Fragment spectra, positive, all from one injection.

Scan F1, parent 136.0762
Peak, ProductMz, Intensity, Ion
1, 55.9349, 11, 
2, 81.0701, 10, C6H9+ (C2HNO lost)
3, 82.0653, 8, C5H8N+ (C3H2O lost)
4, 91.0543, 100, C7H7+ (CH3NO lost)
5, 91.8884, 10, 
6, 94.0653, 7, C6H8N+ (C2H2O lost)
7, 95.0604, 56, 
8, 95.0855, 7, 
9, 96.0445, 17, C5H6NO+ (C3H4 lost)
10, 109.0647, 8, C7H9O+ (HCN lost)
11, 110.0601, 10, C6H8NO+ (C2H2 lost)
12, 120.0445, 8, C7H6NO+ (CH4 lost)
13, 128.9510, 20, 
14, 136.0760, 61, C8H10NO+ (precursor)
-> Ion formula C8H10NO+; adduct and structure open. RT = 2.0 min

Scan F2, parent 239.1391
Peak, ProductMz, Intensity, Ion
1, 57.0704, 6, C4H9+
2, 76.0760, 10, C3H10NO+
3, 84.0808, 9, C5H10N+
4, 89.0598, 25, 
5, 95.0855, 7, C7H11+
6, 123.0806, 6, C8H11O+
7, 130.0867, 13, C6H12NO2+
8, 133.0864, 8, 
9, 134.0604, 14, C8H8NO+
10, 134.0968, 59, C9H12N+
11, 140.0711, 9, C7H10NO2+ (C5H9NO lost)
12, 152.0709, 100, C8H10NO2+ (C4H9NO lost)
13, 197.1288, 28, C10H17N2O2+ (C2H2O lost)
14, 239.1390, 75, C12H19N2O3+ (precursor)
-> Ion formula C12H19N2O3+; adduct and structure open. RT = 1.7 min.
Candidates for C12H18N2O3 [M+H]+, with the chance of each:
- 0.13 CC(=O)NC(CCCCn1cccc1)C(=O)O (in silico)
- 0.05 CCCC(=O)NCc1c(O)c(=O)cc(C)n1C
- 0.82 none of these

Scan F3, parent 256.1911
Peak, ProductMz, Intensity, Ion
1, 69.0702, 5, C5H9+
2, 70.0655, 7, C4H8N+
3, 84.0447, 5, C4H6NO+
4, 84.0810, 13, C5H10N+
5, 86.0966, 17, C5H12N+
6, 89.0598, 14, 
7, 129.0664, 4, 
8, 133.0861, 8, 
9, 178.0862, 4, 
10, 192.1029, 4, 
11, 220.1696, 6, C14H22NO+ (2 H2O lost)
12, 238.1808, 10, C14H24NO2+ (H2O lost)
13, 239.1494, 6, 
14, 256.1910, 100, C14H26NO3+ (precursor)
-> Ion formula C14H26NO3+; adduct and structure open. RT = 2.2 min

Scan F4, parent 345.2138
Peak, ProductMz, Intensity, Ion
1, 70.0655, 11, C4H8N+
2, 72.0811, 50, C4H10N+
3, 84.0810, 14, C5H10N+
4, 86.0966, 100, C5H12N+
5, 116.0708, 25, C5H10NO2+
6, 130.0869, 11, C6H12NO2+
7, 141.1027, 17, C7H13N2O+
8, 155.1182, 23, C8H15N2O+
9, 169.0975, 12, C8H13N2O2+
10, 183.1134, 18, C9H15N2O2+
11, 186.1241, 62, C8H16N3O2+
12, 200.1398, 98, C9H18N3O2+
13, 214.1190, 18, C9H16N3O3+
14, 228.1346, 14, C10H18N3O3+
-> Ion C15H29N4O5+, likely [M+H]+ of C15H28N4O5; structure open. RT = 1.9 min

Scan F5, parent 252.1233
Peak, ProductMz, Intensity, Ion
1, 84.0810, 6, C5H10N+
2, 86.0602, 100, C4H8NO+
3, 86.0966, 9, C5H12N+
4, 87.0442, 10, C4H7O2+
5, 87.0636, 4, 
6, 104.0708, 20, C4H10NO2+
7, 107.0494, 38, C7H7O+
8, 108.0526, 4, 
9, 120.0810, 11, C8H10N+
10, 121.0653, 3, 
11, 129.1024, 4, 
12, 138.0919, 6, C8H12NO+
13, 234.1125, 2, 
14, 252.1232, 5, C13H18NO4+ (precursor)
-> Ion C13H18NO4+, likely [M+H]+ of C13H17NO4; structure open. Class: Carboxylic acids and derivatives. RT = 2.2 min.
Candidates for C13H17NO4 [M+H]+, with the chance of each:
- 0.21 O=C(O)CCCNC(=O)CCc1ccc(O)cc1 (in silico)
- 0.79 none of these

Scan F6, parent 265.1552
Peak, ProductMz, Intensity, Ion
1, 72.0811, 5, C4H10N+
2, 84.0810, 3, C5H10N+
3, 86.0967, 3, C5H12N+
4, 112.0759, 5, 
5, 120.0811, 100, C8H10N+
6, 121.0845, 11, 
7, 122.0717, 3, 
8, 158.0815, 7, 
9, 192.0660, 12, 
10, 194.0817, 4, 
11, 219.1491, 3, C13H19N2O+ (CH2O2 lost)
12, 231.1491, 2, 
13, 265.1542, 7, C14H21N2O3+ (precursor)
-> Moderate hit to Phenylalanylvaline, CC(C)C(NC(=O)C(N)Cc1ccccc1)C(=O)O; C14H20N2O3 as [M+H]+. The formula is firmer than the structure. Compound class: Carboxylic acids and derivatives. RT = 1.4 min

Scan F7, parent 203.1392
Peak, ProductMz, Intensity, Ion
1, 75.0555, 20, C2H7N2O+
2, 86.0965, 100, C5H12N+
3, 90.9768, 9, 
4, 97.0285, 8, C5H5O2+
5, 123.0807, 12, C8H11O+ (CH8N2O2 lost)
6, 126.0551, 12, C6H8NO2+ (C3H11NO lost)
7, 128.9512, 9, 
8, 143.1182, 90, C7H15N2O+ (C2H4O2 lost)
9, 144.0658, 15, C6H10NO3+ (C3H9N lost)
10, 146.0605, 8, 
11, 146.1180, 49, C7H16NO2+ (C2H3NO lost)
12, 163.9401, 8, 
13, 167.0706, 11, 
14, 169.0859, 10, 
-> Ion C9H19N2O3+, likely [M+H]+ of C9H18N2O3; structure open. Class: Carboxylic acids and derivatives. RT = 1.8 min.
Candidates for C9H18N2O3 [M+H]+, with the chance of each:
- 0.31 methyl (2S,3S)-2-[(2-aminoacetyl)amino]-3-methylpentanoate, CCC(C)C(NC(=O)CN)C(=O)OC
- 0.06 methyl (2S)-2-[(2-aminoacetyl)amino]-4-methylpentanoate, COC(=O)C(CC(C)C)NC(=O)CN
- 0.63 none of these

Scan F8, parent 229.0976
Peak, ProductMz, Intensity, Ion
1, 74.0239, 4, C2H4NO2+
2, 130.0655, 15, C9H8N+ (C4H5NO2 lost)
3, 144.0811, 5, C10H10N+ (C3H3NO2 lost)
4, 146.0603, 12, C9H8NO+ (C4H5NO lost)
5, 154.0654, 6, C11H8N+ (C2H5NO2 lost)
6, 157.0888, 3, 
7, 158.0966, 93, C11H12N+ (C2HNO2 lost)
8, 168.0810, 16, C12H10N+ (CH3NO2 lost)
9, 183.0922, 73, C12H11N2+ (CH2O2 lost)
10, 184.0955, 10, 
11, 188.0710, 31, C11H10NO2+ (C2H3N lost)
12, 196.0762, 2, 
13, 214.0866, 29, 
14, 229.0974, 100, C13H13N2O2+ (precursor)
-> Ion formula C13H13N2O2+; adduct and structure open. RT = 2.3 min

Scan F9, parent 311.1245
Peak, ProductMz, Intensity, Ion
1, 70.0655, 25, C4H8N+
2, 72.0811, 9, C4H10N+
3, 84.0810, 28, C5H10N+
4, 86.0965, 16, C5H12N+
5, 112.0760, 31, C6H10NO+
6, 130.0867, 8, C6H12NO2+
7, 136.0399, 17, C7H6NO2+
8, 158.0814, 100, C7H12NO3+
9, 197.0903, 8, 
10, 202.0508, 15, C11H8NO3+
11, 220.0604, 21, C11H10NO4+ (C3H9NO2 lost)
12, 248.0556, 36, C12H10NO5+ (C2H9NO lost)
13, 293.1136, 15, C14H17N2O5+ (H2O lost)
14, 311.1246, 26, C14H19N2O6+ (precursor)
-> Ion C14H19N2O6+, likely [M+H]+ of C14H18N2O6; structure open. RT = 2.2 min

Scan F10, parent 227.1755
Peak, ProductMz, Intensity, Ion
1, 55.0548, 9, C4H7+
2, 84.0810, 9, C5H10N+
3, 86.0967, 21, C5H12N+
4, 90.9769, 16, 
5, 95.0858, 7, C7H11+
6, 98.0603, 8, C5H8NO+
7, 100.1122, 100, C6H14N+
8, 101.1157, 7, 
9, 182.1182, 11, C10H16NO2+ (C2H7N lost)
10, 183.0927, 11, 
11, 209.1651, 38, C12H21N2O+ (H2O lost)
12, 211.0875, 12, 
13, 212.0381, 27, 
14, 227.1755, 37, C12H23N2O2+ (precursor)
-> Ion formula C12H23N2O2+; adduct and structure open. RT = 2.1 min

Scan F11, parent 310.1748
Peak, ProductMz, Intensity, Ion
1, 70.0656, 11, C4H8N+
2, 84.0810, 20, C5H10N+
3, 86.0966, 20, C5H12N+
4, 112.0759, 22, C6H10NO+
5, 120.0810, 7, C8H10N+
6, 130.0868, 14, C6H12NO2+
7, 154.0839, 10, C6H13NNaO2+
8, 158.0813, 52, C7H12NO3+
9, 197.0904, 52, C7H14N2NaO3+
10, 202.0507, 9, 
11, 211.1058, 22, C8H16N2NaO3+ (C5H9NO lost)
12, 220.0607, 13, 
13, 248.0557, 13, 
14, 310.1744, 100, C13H25N3NaO4+ (precursor)
-> Ion C13H25N3NaO4+, likely [M+Na]+ of C13H25N3O4; structure open. RT = 2.1 min

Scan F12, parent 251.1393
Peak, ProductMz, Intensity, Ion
1, 70.0656, 6, C4H8N+
2, 86.0602, 100, C4H8NO+
3, 86.0966, 10, C5H12N+
4, 87.0441, 5, C4H7O2+
5, 104.0707, 20, C4H10NO2+
6, 107.0494, 40, C7H7O+
7, 112.0759, 7, C6H10NO+
8, 116.0710, 8, C5H10NO2+
9, 120.0810, 31, C8H10N+
10, 129.1025, 5, C6H13N2O+
11, 138.0919, 14, C8H12NO+
12, 192.1023, 5, C11H14NO2+ (C2H5NO lost)
13, 194.1182, 5, C11H16NO2+ (C2H3NO lost)
14, 251.1393, 7, C13H19N2O3+ (precursor)
-> Ion C13H19N2O3+, likely [M+H]+ of C13H18N2O3; structure open. Class: Carboxylic acids and derivatives. RT = 2.2 min

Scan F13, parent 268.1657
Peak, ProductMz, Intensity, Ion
1, 84.0809, 21, C5H10N+
2, 95.0605, 100, C5H7N2+
3, 112.0871, 46, C5H10N3+
4, 114.0917, 13, 
5, 139.8407, 8, 
6, 177.0052, 9, 
7, 190.7845, 10, 
8, 209.1285, 59, C11H17N2O2+ (C2H5NO lost)
9, 210.1324, 10, 
10, 226.1552, 18, C11H20N3O2+ (C2H2O lost)
11, 227.0165, 9, 
12, 250.1553, 21, C13H20N3O2+ (H2O lost)
13, 255.0611, 22, 
14, 268.1658, 90, C13H22N3O3+ (precursor)
-> Ion C13H22N3O3+, likely [M+H]+ of C13H21N3O3; structure open. RT = 1.2 min.
Candidates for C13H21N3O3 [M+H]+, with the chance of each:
- 0.12 O=C(O)CCCCCCC(=O)NCCc1cnc[nH]1 (in silico)
- 0.05 His-C7:0, CCCCCCC(=O)NC(Cc1ncc[nH]1)C(=O)O
- 0.04 2-(heptanoylamino)-3-(1H-imidazol-5-yl)propanoic acid, CCCCCCC(=O)NC(Cc1cnc[nH]1)C(=O)O (in silico)
- 0.79 none of these

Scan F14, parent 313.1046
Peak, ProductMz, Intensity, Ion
1, 70.0655, 14, C4H8N+
2, 84.0809, 15, 
3, 86.0966, 22, 
4, 108.0558, 13, C5H6N3+
5, 120.0447, 35, C7H6NO+
6, 176.0571, 89, C7H6N5O+ (piece *Cc1cnc2nc(N)nc(O)c2n1)
7, 188.0708, 17, C11H10NO2+
8, 208.0972, 10, 
9, 236.0922, 22, 
10, 253.1190, 12, 
11, 269.1142, 12, C13H13N6O+ (CO2 lost)
12, 278.1018, 15, 
13, 295.0942, 35, C14H11N6O2+ (H2O lost)
14, 313.1046, 100, C14H13N6O3+ (precursor)
-> C14H12N6O3, seen as [M+H]+; assigned to Pteroic acid, Nc1nc(O)c2nc(CNc3ccc(C(=O)O)cc3)cnc2n1. Class: Pteridines and derivatives. RT = 2.3 min.
Candidates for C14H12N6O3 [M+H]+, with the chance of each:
- 0.95 Pteroic acid, Nc1nc(O)c2nc(CNc3ccc(C(=O)O)cc3)cnc2n1
- 0.05 none of these

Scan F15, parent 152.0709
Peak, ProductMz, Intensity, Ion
1, 100.0245, 6, 
2, 101.0252, 6, 
3, 102.0221, 8, 
4, 105.0035, 7, 
5, 107.0856, 4, 
6, 108.0446, 4, C6H6NO+ (C2H4O lost)
7, 110.0603, 100, C6H8NO+ (C2H2O lost)
8, 111.0635, 8, 
9, 126.0553, 4, C6H8NO2+ (C2H2 lost)
10, 128.0196, 20, 
11, 129.0200, 11, 
12, 130.0172, 15, 
13, 134.0605, 5, C8H8NO+ (H2O lost)
14, 152.0707, 19, C8H10NO2+ (precursor)
-> C8H9NO2, seen as [M+H]+; assigned to Acetaminophen, CC(=O)Nc1ccc(O)cc1. Class: Phenols. RT = 1.6 min.
Candidates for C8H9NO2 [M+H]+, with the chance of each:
- 0.91 Acetaminophen, CC(=O)Nc1ccc(O)cc1
- 0.09 none of these

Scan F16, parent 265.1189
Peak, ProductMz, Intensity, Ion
1, 70.0655, 13, C4H8N+
2, 72.0811, 10, C4H10N+
3, 86.0966, 16, C5H12N+
4, 112.0760, 35, C6H10NO+
5, 113.9639, 19, 
6, 120.0809, 11, C8H10N+
7, 122.0718, 18, 
8, 136.0762, 15, C8H10NO+
9, 158.0810, 41, C7H12NO3+
10, 192.0660, 100, C10H10NO3+ (C3H7NO lost)
11, 194.0820, 34, C10H12NO3+ (C3H5NO lost)
12, 196.0974, 13, C10H14NO3+ (C3H3NO lost)
13, 207.1132, 14, C11H15N2O2+ (C2H2O2 lost)
14, 265.1184, 29, C13H17N2O4+ (precursor)
-> Ion formula C13H17N2O4+; adduct and structure open. RT = 1.4 min

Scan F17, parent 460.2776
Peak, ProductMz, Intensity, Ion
1, 70.0654, 11, C4H8N+
2, 72.0811, 21, C4H10N+
3, 84.0810, 19, C5H10N+
4, 86.0966, 100, C5H12N+
5, 87.0999, 10, 
6, 129.1026, 7, C6H13N2O+
7, 136.0763, 12, C8H10NO+
8, 157.1337, 20, C8H17N2O+
9, 159.1130, 51, C7H15N2O2+
10, 161.0921, 17, C6H13N2O3+
11, 185.1290, 24, C9H17N2O2+
12, 187.1083, 42, C8H15N2O3+
13, 274.1764, 9, C12H24N3O4+
14, 300.1921, 16, C14H26N3O4+
-> Ion C20H38N5O7+, likely [M+H]+ of C20H37N5O7; structure open. Class: Carboxylic acids and derivatives. RT = 2.2 min.
Candidates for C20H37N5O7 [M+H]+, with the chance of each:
- 0.11 CCC(C)C(NC(=O)C(NC(=O)C(N)CO)C(C)C)C(=O)NC(C)C(=O)NC(C)C(=O)O (in silico)
- 0.89 none of these

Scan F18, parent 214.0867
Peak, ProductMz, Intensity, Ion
1, 70.0656, 5, 
2, 72.0811, 5, 
3, 86.0966, 6, 
4, 88.0759, 9, 
5, 100.1122, 3, 
6, 154.0654, 34, C11H8N+ (C2H4O2 lost)
7, 155.0688, 3, 
8, 168.0810, 100, C12H10N+ (CH2O2 lost)
9, 169.0763, 13, 
10, 169.0844, 14, 
11, 170.0966, 5, C12H12N+ (CO2 lost)
12, 172.0759, 8, C11H10NO+ (C2H2O lost)
13, 196.0764, 9, C13H10NO+ (H2O lost)
14, 214.0867, 18, C13H12NO2+ (precursor)
-> Ion formula C13H12NO2+; adduct and structure open. RT = 2.1 min

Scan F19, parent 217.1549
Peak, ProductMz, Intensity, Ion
1, 72.0811, 31, C4H10N+
2, 80.9482, 4, 
3, 84.0808, 5, C5H10N+
4, 86.0966, 93, C5H12N+
5, 87.0999, 7, 
6, 144.0811, 40, 
7, 145.0845, 5, 
8, 146.1179, 100, C7H16NO2+ (C3H5NO lost)
9, 147.1213, 9, 
10, 157.1336, 27, C8H17N2O+ (C2H4O2 lost)
11, 176.9723, 5, 
12, 182.1180, 14, C10H16NO2+ (H2O + NH3 lost)
13, 185.1288, 4, C9H17N2O2+ (CH4O lost)
14, 200.1287, 21, C10H18NO3+ (NH3 lost)
-> Ion C10H21N2O3+, likely [M+H]+ of C10H20N2O3; structure open. Class: Carboxylic acids and derivatives. RT = 2.0 min.
Candidates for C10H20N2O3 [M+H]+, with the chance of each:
- 0.07 COC(=O)C(CC(C)C)NC(=O)C(C)N (in silico)
- 0.03 CCC(C)C(NC(=O)C(C)N)C(=O)OC (in silico)
- 0.90 none of these

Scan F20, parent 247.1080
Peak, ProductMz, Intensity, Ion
1, 130.0655, 7, C9H8N+
2, 144.0811, 10, C10H10N+
3, 146.0604, 8, C9H8NO+
4, 156.0810, 100, C11H10N+ (C2H5NO3 lost)
5, 157.0842, 13, 
6, 170.0604, 10, C11H8NO+ (C2H7NO2 lost)
7, 174.0918, 22, C11H12NO+ (C2H3NO2 lost)
8, 184.0762, 7, C12H10NO+ (CH5NO2 lost)
9, 188.0711, 11, C11H10NO2+ (C2H5NO lost)
10, 202.0869, 6, C12H12NO2+ (CH3NO lost)
11, 224.9277, 18, 
12, 229.0975, 13, C13H13N2O2+ (H2O lost)
13, 230.0814, 29, C13H12NO3+ (NH3 lost)
14, 247.1075, 16, C13H15N2O3+ (precursor)
-> Ion C13H15N2O3+, likely [M+H]+ of C13H14N2O3; structure open. RT = 1.8 min.
Candidates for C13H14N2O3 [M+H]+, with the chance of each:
- 0.43 O=C(O)C1Cc2c([nH]c3ccccc23)C(CO)N1
- 0.04 2-amino-5-(1H-indol-3-yl)-4-oxopentanoic acid, NC(CC(=O)Cc1c[nH]c2ccccc12)C(=O)O
- 0.53 none of these

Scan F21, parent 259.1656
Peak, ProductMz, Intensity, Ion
1, 70.0655, 61, C4H8N+
2, 72.0811, 7, C4H10N+
3, 84.0810, 7, C5H10N+
4, 86.0965, 7, C5H12N+
5, 112.0759, 100, C6H10NO+
6, 115.0869, 11, C5H11N2O+
7, 116.0711, 7, C5H10NO2+
8, 129.1026, 9, C6H13N2O+
9, 175.1081, 61, C7H15N2O3+ (C5H8O lost)
10, 176.1116, 8, 
11, 188.0712, 10, 
12, 196.1337, 11, C11H18NO2+ (CH5NO2 lost)
13, 214.1446, 9, C11H20NO3+ (CH3NO lost)
14, 241.1552, 7, C12H21N2O3+ (H2O lost)
-> Ion formula C12H23N2O4+; adduct and structure open. Class: Carboxylic acids and derivatives. RT = 2.2 min

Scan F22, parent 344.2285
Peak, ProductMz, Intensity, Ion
1, 70.0655, 8, 
2, 72.0811, 28, 
3, 84.0811, 9, 
4, 86.0966, 21, 
5, 89.0598, 100, C4H9O2+
6, 90.0632, 5, 
7, 116.0708, 5, 
8, 132.1024, 6, 
9, 133.0863, 54, C6H13O3+
10, 169.0975, 6, 
11, 177.1126, 14, C8H17O4+
12, 187.1084, 19, 
13, 327.2017, 23, C14H31O8+ (NH3 lost)
14, 328.2049, 5, 
-> Ion formula C14H34NO8+; adduct and structure open. Class: Organooxygen compounds. RT = 2.2 min

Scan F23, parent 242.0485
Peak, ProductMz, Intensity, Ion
1, 70.0656, 4, 
2, 84.0810, 3, 
3, 86.0966, 10, 
4, 105.0702, 6, C8H9+
5, 109.0651, 3, 
6, 110.0607, 4, 
7, 110.0714, 3, 
8, 154.0325, 21, C7H8NOS+ (C3H4O3 lost)
9, 182.0273, 100, C8H8NO2S+ (C2H4O2 lost)
10, 183.0311, 9, 
11, 184.0237, 4, 
12, 196.0438, 6, C9H10NO2S+ (CH2O2 lost)
13, 207.1025, 3, 
14, 224.0378, 14, C10H10NO3S+ (H2O lost)
-> Ion C10H12NO4S+, likely [M+H]+ of C10H11NO4S; structure open. RT = 2.0 min.
Candidates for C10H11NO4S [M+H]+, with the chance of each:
- 0.50 2-(5-acetamido-2-hydroxyphenyl)sulfanylacetic acid, CC(=O)Nc1ccc(O)c(SCC(=O)O)c1
- 0.50 none of these

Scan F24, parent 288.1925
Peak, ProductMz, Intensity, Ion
1, 70.0655, 5, C4H8N+
2, 72.0811, 9, C4H10N+
3, 75.0556, 14, C2H7N2O+
4, 86.0965, 39, C5H12N+
5, 90.9766, 7, 
6, 107.0493, 11, C7H7O+
7, 110.0715, 7, C5H8N3+
8, 118.0865, 8, C5H12NO2+
9, 143.1182, 100, C7H15N2O+
10, 144.1217, 6, 
11, 171.1129, 13, C8H15N2O2+
12, 208.8834, 8, 
13, 222.0214, 5, 
14, 226.8938, 8, 
-> Ion C13H26N3O4+, likely [M+H]+ of C13H25N3O4; structure open. RT = 1.9 min.
Candidates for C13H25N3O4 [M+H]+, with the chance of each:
- 0.21 Gly-Ile-Val, CCC(C)C(NC(=O)CN)C(=O)NC(C(=O)O)C(C)C
- 0.10 Gly-Leu-Val, CC(C)CC(NC(=O)CN)C(=O)NC(C(=O)O)C(C)C
- 0.69 none of these

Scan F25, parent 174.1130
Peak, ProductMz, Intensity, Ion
1, 57.0704, 25, C4H9+
2, 85.0650, 35, C5H9O+ (C3H7NO2 lost)
3, 87.0442, 27, C4H7O2+ (C4H9NO lost)
4, 90.0551, 100, C3H8NO2+ (C5H8O lost)
5, 100.1123, 34, C6H14N+ (C2H2O3 lost)
6, 106.9921, 39, 
7, 125.0029, 65, 
8, 128.1438, 21, 
9, 133.9271, 15, 
10, 146.0604, 30, 
11, 151.9379, 22, 
12, 156.1021, 85, C8H14NO2+ (H2O lost)
13, 156.1388, 15, 
14, 158.0033, 22, 
-> Ion formula C8H16NO3+; adduct and structure open. RT = 1.4 min

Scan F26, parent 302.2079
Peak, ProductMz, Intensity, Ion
1, 72.0811, 18, C4H10N+
2, 86.0966, 93, C5H12N+
3, 87.0999, 6, 
4, 118.0865, 8, C5H12NO2+
5, 143.1183, 14, C7H15N2O+
6, 144.1023, 10, C7H14NO2+
7, 157.1338, 100, C8H17N2O+
8, 158.1369, 10, 
9, 171.1130, 6, C8H15N2O2+
10, 185.1290, 42, C9H17N2O2+
11, 186.1325, 5, 
12, 195.0923, 15, 
13, 231.1705, 7, C11H23N2O3+ (C3H5NO lost)
14, 285.1235, 24, 
-> Ion C14H28N3O4+, likely [M+H]+ of C14H27N3O4; structure open. RT = 2.2 min

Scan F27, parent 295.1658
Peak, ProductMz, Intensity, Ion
1, 80.9482, 2, 
2, 86.0966, 13, C5H12N+
3, 90.9768, 3, 
4, 91.0545, 3, C7H7+
5, 119.0494, 3, C8H7O+
6, 120.0813, 4, C8H10N+
7, 121.0651, 3, C8H9O+
8, 132.1024, 3, C6H14NO2+
9, 136.0761, 100, C8H10NO+
10, 137.0793, 12, 
11, 166.0867, 3, C9H12NO2+
12, 295.1662, 6, C15H23N2O4+ (precursor)
-> [M+H]+ of H-Tyr-Leu-OH (C15H22N2O4); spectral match. c1cc(CC(N)C(=O)NC(CC(C)C)C(=O)O)ccc1O Could also be H-Tyr-Ile-OH (CCC(C)C(NC(=O)C(N)Cc1ccc(O)cc1)C(=O)O). Belongs to Organic acids and derivatives > Carboxylic acids and derivatives. RT = 1.4 min

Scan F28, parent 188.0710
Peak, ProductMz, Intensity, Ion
1, 56.0500, 11, C3H6N+
2, 72.0811, 14, 
3, 100.0758, 11, 
4, 104.0530, 21, 
5, 118.0654, 13, C8H8N+ (C3H2O2 lost)
6, 142.0655, 15, C10H8N+ (CH2O2 lost)
7, 144.0813, 24, C10H10N+ (CO2 lost)
8, 146.0604, 79, C9H8NO+ (C2H2O lost)
9, 158.0966, 20, 
10, 162.0552, 12, C9H8NO2+ (C2H2 lost)
11, 170.0603, 100, C11H8NO+ (H2O lost)
12, 170.0966, 40, 
13, 171.0639, 14, 
14, 188.0711, 68, C11H10NO2+ (precursor)
-> Ion formula C11H10NO2+; adduct and structure open. May be an in-source fragment. RT = 2.1 min

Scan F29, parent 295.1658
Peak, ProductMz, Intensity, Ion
1, 70.0655, 9, C4H8N+
2, 72.0812, 32, C4H10N+
3, 84.0810, 16, C5H10N+
4, 86.0966, 17, C5H12N+
5, 90.9768, 6, 
6, 117.0703, 8, C9H9+
7, 120.0812, 15, C8H10N+
8, 130.0867, 9, C6H12NO2+
9, 132.1023, 17, C6H14NO2+
10, 136.0762, 100, C8H10NO+
11, 179.0708, 11, C10H11O3+
12, 196.0976, 25, C10H14NO3+ (C5H9NO lost)
13, 235.1443, 9, C13H19N2O2+ (C2H4O2 lost)
14, 295.1646, 13, C15H23N2O4+ (precursor)
-> Ion C15H23N2O4+, likely [M+H]+ of C15H22N2O4; structure open. Class: Carboxylic acids and derivatives. RT = 2.3 min

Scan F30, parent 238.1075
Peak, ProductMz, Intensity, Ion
1, 73.0287, 5, 
2, 84.0810, 8, 
3, 89.0598, 24, C4H9O2+
4, 91.0543, 6, C7H7+
5, 123.0442, 6, C7H7O2+
6, 133.0862, 8, C6H13O3+
7, 136.0762, 100, C8H10NO+
8, 137.0796, 8, 
9, 165.0549, 42, C9H9O3+ (C3H7NO lost)
10, 166.0587, 6, 
11, 182.0817, 33, C9H12NO3+ (C3H4O lost)
12, 192.1025, 19, C11H14NO2+ (CH2O2 lost)
13, 193.0502, 8, 
14, 238.1075, 18, C12H16NO4+ (precursor)
-> Level 3: C12H15NO4 | [M+H]+ | CCC(=O)NC(Cc1ccc(O)cc1)C(=O)O or isomer. RT = 2.1 min

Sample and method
Organism: Homo sapiens
MS platform: Q Exactive
Preparation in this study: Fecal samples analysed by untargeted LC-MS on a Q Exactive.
Material: feces
Clinical group: inflammatory bowel disease
Dataset: IBD Stool Samples Metabolomics
Keywords: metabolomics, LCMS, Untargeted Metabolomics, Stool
